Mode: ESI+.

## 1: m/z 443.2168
[177.0543,100] [C10H9O3+],[145.0282,65] [C9H5O2+],[267.1697,38],[117.0333,25] [C8H5O+],[72.0807,17],[137.0595,14],[443.2151,12] [C24H31N2O6+ precursor],[149.0595,11] [C9H9O2+],[250.1430,11],[89.0384,7] [C7H5+],[345.1835,3],[179.0698,3],[293.1481,2],[86.0960,2],[57.0700,2],[70.0650,2]
ID: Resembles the [M+H]+ spectrum of N-trans-Feruloyloctopamine (COc1cc(C=CC(=O)NCC(O)c2ccc(O)cc2)ccc1O, m/z 330.1336); the precursor differs by +C6H11NO. That gives C24H30N2O6 ([M+H]+). Treat the relationship as a lead only. It comes off at 282 s.

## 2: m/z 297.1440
[297.1443,100] [C14H21N2O5+ precursor],[84.0806,58] [C5H10N+],[126.0546,36] [C6H8NO2+],[130.0858,18] [C6H12NO2+],[70.0651,11] [C4H8N+],[67.0542,9] [C5H7+],[86.0962,8] [C5H12N+],[126.0912,8] [C7H12NO+],[60.0445,5] [C2H6NO+],[255.1344,5] [C12H19N2O4+ (C2H2O lost)],[85.0646,5] [C5H9O+],[69.0699,5] [C5H9+],[110.0960,4] [C7H12N+],[93.0695,4] [C7H9+],[81.0695,4] [C6H9+],[278.1884,3],[56.0495,3] [C3H6N+],[59.0494,3] [C3H7O+],[121.1014,3] [C9H13+],[166.1214,3],[166.1089,3],[92.0169,2],[73.0461,2],[50.9789,2]
ID: C14H21N2O5+; most likely C14H20N2O5 as [M+H]+. No structure assigned. (p = 0.92). It comes off at 283 s.
Possible structures for C14H20N2O5 [M+H]+ (probability): 0.10 CC(=O)NC(CCCCn1cc(O)c(=O)cc1C)C(=O)O (in silico) | 0.07 CC(=O)NC(CCCCn1ccc(=O)c(O)c1C)C(=O)O (in silico) | 0.83 other

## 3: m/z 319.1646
[148.0754,100] [C9H10NO+],[166.0860,84] [C9H12NO2+],[194.0809,38] [C10H12NO3+],[273.1588,21] [C16H21N2O2+ (CH2O2 lost)],[301.1535,18] [C17H21N2O3+ (H2O lost)],[106.0650,18] [C7H8N+],[134.0597,14] [C8H8NO+],[124.0751,9] [C7H10NO+],[135.0676,7],[319.1641,6] [C17H23N2O4+ precursor],[93.0698,6] [C7H9+],[176.0706,5] [C10H10NO2+],[132.0806,5] [C9H10N+],[259.1440,4] [C15H19N2O2+ (C2H4O2 lost)],[149.0832,4],[136.0755,4],[95.0489,4],[81.0697,4],[79.0541,4],[120.0806,3],[291.1693,3],[108.0802,3],[107.0724,3],[119.0855,3],[107.0856,3],[105.0697,3],[256.0960,2],[130.0651,2]
ID: C17H23N2O4+; most likely C17H22N2O4 as [M+H]+. No structure assigned. (p = 0.85). It comes off at 284 s.

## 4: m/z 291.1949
[291.1948,100] [C18H27O3+ precursor],[109.0648,39] [C7H9O+],[81.0698,38] [C6H9+],[273.1841,33] [C18H25O2+ (H2O lost)],[79.0540,31] [C6H7+],[166.0858,25],[105.0698,24] [C8H9+],[93.0695,23] [C7H9+],[119.0855,21] [C9H11+],[67.0542,21] [C5H7+],[135.0802,20] [C9H11O+],[91.0651,19],[55.0544,18] [C4H7+],[131.0853,17] [C10H11+],[149.0954,17] [C10H13O+],[95.0852,15] [C7H11+],[57.0336,15] [C3H5O+],[121.1009,14] [C9H13+],[107.0852,13] [C8H11+],[121.0647,13] [C8H9O+],[117.0696,13] [C9H9+],[147.0799,13] [C10H11O+],[145.1011,12] [C11H13+],[107.0489,12] [C7H7O+],[95.0488,12] [C6H7O+],[69.0697,10] [C5H9+],[133.1005,10] [C10H13+],[146.0600,10]
ID: Ion formula C18H27O3+; adduct and structure open. (p = 1.00). It comes off at 285 s.

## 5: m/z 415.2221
[72.0807,100] [C4H10N+],[137.0595,88] [C8H9O2+],[107.0489,67] [C7H7O+],[250.1429,61] [C14H20NO3+],[220.1331,57] [C13H18NO2+],[415.2196,52] [C23H31N2O5+ precursor],[267.1700,37] [C14H23N2O3+],[237.1598,33] [C13H21N2O2+],[86.0962,28] [C5H12N+],[149.0598,13] [C9H9O2+],[179.0699,12] [C10H11O3+],[84.0806,11] [C5H10N+],[119.0852,10] [C9H11+],[70.0651,9] [C4H8N+],[55.0544,7] [C4H7+],[69.0697,7] [C5H9+],[249.1590,5] [C14H21N2O2+],[329.9265,5],[177.0536,5] [C10H9O3+],[91.0542,5] [C7H7+],[95.0853,5] [C7H11+],[121.0649,4] [C8H9O+],[155.9545,4],[116.1405,4],[93.0691,4],[85.0352,4]
ID: C23H31N2O5+; most likely C23H30N2O5 as [M+H]+. No structure assigned. (p = 0.97). It comes off at 285 s.
Possible structures for C23H30N2O5 [M+H]+ (probability): 0.21 COc1cc(CCC(=O)NCCCCNC(=O)CCc2ccc(O)cc2)ccc1O (in silico) | 0.79 other

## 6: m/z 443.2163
[177.0543,100] [C10H9O3+],[145.0281,70] [C9H5O2+],[267.1697,37] [C14H23N2O3+],[117.0333,26] [C8H5O+],[72.0807,15] [C4H10N+],[443.2151,12] [C24H31N2O6+ precursor],[137.0594,12] [C8H9O2+],[250.1429,12] [C14H20NO3+],[149.0596,10] [C9H9O2+],[178.0579,7],[89.0384,6] [C7H5+],[146.0313,4],[293.1481,3],[70.0651,2],[148.1116,2],[266.1573,2]
ID: Ion formula C24H31N2O6+; adduct and structure open. (p = 1.00). It comes off at 286 s.

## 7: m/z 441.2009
[177.0542,100] [C10H9O3+],[145.0281,58] [C9H5O2+],[265.1538,28] [C14H21N2O3+],[117.0332,22] [C8H5O+],[149.0595,8] [C9H9O2+],[89.0383,6],[441.2003,4] [C24H29N2O6+ precursor],[291.1331,3] [C15H19N2O4+],[248.1272,3] [C14H18NO3+],[72.0806,3]
ID: Level 3: C24H28N2O6 | [M+H]+ | Diferuloyl putrescine or isomer | COc1cc(C=CC(=O)NCCCCNC(=O)C=Cc2ccc(O)c(OC)c2)ccc1O. It comes off at 287 s.

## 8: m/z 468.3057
[110.0711,100] [C5H8N3+],[468.3055,72] [C24H42N3O6+ precursor],[156.0765,43] [C6H10N3O2+],[95.0602,8] [C5H7N2+],[83.0601,7] [C4H7N2+],[93.0445,5] [C5H5N2+],[55.0544,4] [C4H7+],[67.0542,3],[422.2997,3],[69.0697,3],[81.0697,3],[83.0853,2],[93.0695,2],[71.0854,2],[125.0960,2]
ID: C24H42N3O6+; most likely C24H41N3O6 as [M+H]+. No structure assigned. (p = 0.94). It comes off at 287 s.

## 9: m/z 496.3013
[184.0729,100] [C5H15NO4P+],[86.0962,41] [C5H12N+],[124.9997,22] [C2H6O4P+],[104.1068,19] [C5H14NO+],[60.0809,8] [C3H10N+],[478.2924,8] [C23H45NO7P+ (H2O lost)],[496.3040,5] [C23H47NO8P+ precursor],[98.9839,3],[71.0727,3],[126.0215,2],[110.0711,2]
ID: [M+H]+ of PC 15:0, C23H46NO8P. (p = 0.95). It comes off at 289 s.

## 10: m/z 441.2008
[177.0543,100] [C10H9O3+],[145.0282,55] [C9H5O2+],[265.1540,32] [C14H21N2O3+],[117.0333,19] [C8H5O+],[149.0595,7] [C9H9O2+],[89.0384,6],[441.1999,5] [C24H29N2O6+ precursor],[291.1340,3] [C15H19N2O4+],[248.1274,3] [C14H18NO3+],[72.0806,2]
ID: C24H28N2O6, [M+H]+: Diferuloyl putrescine or an isomer (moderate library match). COc1cc(C=CC(=O)NCCCCNC(=O)C=Cc2ccc(O)c(OC)c2)ccc1O. It comes off at 291 s.

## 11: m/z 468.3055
[110.0711,100] [C5H8N3+],[468.3058,68] [C24H42N3O6+ precursor],[156.0765,40] [C6H10N3O2+],[95.0603,9] [C5H7N2+],[83.0602,7] [C4H7N2+],[81.0697,4] [C6H9+],[93.0445,4] [C5H5N2+],[69.0696,3],[79.0540,3],[55.0544,3],[105.0697,3],[67.0543,3],[422.3002,3],[150.0582,3],[107.0856,3],[95.0856,3],[91.0672,3],[97.1013,3],[70.0651,3],[93.0696,2],[71.0854,2],[109.1012,2],[91.0540,2]
ID: Ion formula C24H42N3O6+; adduct and structure open. (p = 1.00). It comes off at 291 s.

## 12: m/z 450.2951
[450.2951,100] [C24H40N3O5+ precursor],[110.0711,90] [C5H8N3+],[156.0767,21] [C6H10N3O2+],[95.0603,13] [C5H7N2+],[83.0602,12] [C4H7N2+],[404.2899,12] [C23H38N3O3+ (CH2O2 lost)],[93.0447,6] [C5H5N2+],[81.0696,5] [C6H9+],[67.0541,4] [C5H7+],[112.0868,4] [C5H10N3+],[111.0550,3],[55.0543,3],[95.0854,3],[79.0541,3],[93.0697,2],[119.0851,2],[107.0851,2],[406.3009,2],[91.0540,2]
ID: C24H40N3O5+; most likely C24H39N3O5 as [M+H]+. No structure assigned. (p = 0.78). It comes off at 292 s.

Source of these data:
Source: Mus musculus
Instrument: Q Exactive
Study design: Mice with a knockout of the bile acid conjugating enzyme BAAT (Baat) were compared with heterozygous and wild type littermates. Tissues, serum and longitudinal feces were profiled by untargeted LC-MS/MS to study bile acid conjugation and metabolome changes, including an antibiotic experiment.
Extract: 70% methanol
Genotype: heterozygous Baat knockout
Material: feces
Data set: BAAT knockout mouse metabolome
Accession: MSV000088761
